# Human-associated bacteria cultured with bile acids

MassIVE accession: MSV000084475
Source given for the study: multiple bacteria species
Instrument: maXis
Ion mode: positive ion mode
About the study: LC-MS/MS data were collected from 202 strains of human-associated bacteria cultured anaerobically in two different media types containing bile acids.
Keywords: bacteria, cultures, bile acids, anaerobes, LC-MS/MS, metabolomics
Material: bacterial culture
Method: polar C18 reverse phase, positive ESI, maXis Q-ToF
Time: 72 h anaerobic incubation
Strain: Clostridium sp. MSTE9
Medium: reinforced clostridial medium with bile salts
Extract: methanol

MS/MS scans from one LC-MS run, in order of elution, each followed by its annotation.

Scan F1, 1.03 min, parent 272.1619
84.0463 / 1794; 84.0817 / 6846 "C5H10N+"; 86.0976 / 2612; 91.0541 / 3235 "C7H7+"; 102.0553 / 2393 "C4H8NO2+"; 110.0726 / 3113; 119.0498 / 3521 "C8H7O+"; 127.0874 / 10000 "C6H11N2O+"; 129.1045 / 4241; 130.0502 / 2137 "C5H8NO3+"; 136.0782 / 3044; 155.0825 / 4219; 187.1094 / 3831 "C11H13N3+•"; 215.1415 / 4795
-> The ion is C12H22N3O4+.
Ranked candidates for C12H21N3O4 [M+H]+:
Gly-Pro-Val, CC(C)C(NC(=O)C1CCCN1C(=O)CN)C(=O)O, p=22%
something else, p=78%

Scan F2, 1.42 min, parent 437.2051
82.0644 / 1119 "C5H8N+"; 86.0961 / 1616 "C5H12N+"; 107.0500 / 1549 "C7H7O+"; 110.0741 / 1415; 116.0687 / 1348; 136.0766 / 10000 "C8H10NO+"; 187.1082 / 1176 "C8H15N2O3+"; 203.1043 / 7275 "C11H13N3O+•"; 204.1070 / 1912; 207.1130 / 1721 "C11H15N2O2+"; 229.1322 / 2659 "C14H17N2O+"; 274.1888 / 2323; 280.1209 / 4053 "C17H16N2O2+•"; 354.1827 / 3499
-> C20H29N4O7+; most likely C20H28N4O7 as [M+H]+. No structure assigned. Class: Polypeptides.

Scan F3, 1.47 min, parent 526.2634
86.0973 / 1488 "C5H12N+"; 110.0719 / 10000 "C5H8N3+"; 111.0740 / 1458; 187.0738 / 2314; 217.1187 / 1957; 227.1153 / 9717; 230.1374 / 1783; 245.1391 / 1121; 391.2086 / 1223; 409.2235 / 1825 "C21H27N7O2+•"; 419.2118 / 1234; 508.2592 / 1621; 509.2513 / 1203; 526.2691 / 1783
-> C22H36N7O8+; most likely C22H35N7O8 as [M+H]+. No structure assigned.
Ranked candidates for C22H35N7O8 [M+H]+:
CC(C)CC(NC(=O)CNC(=O)C(N)CCC(=O)O)C(=O)NC(Cc1cnc[nH]1)C(=O)NC(C)C(=O)O, p=12%
something else, p=88%
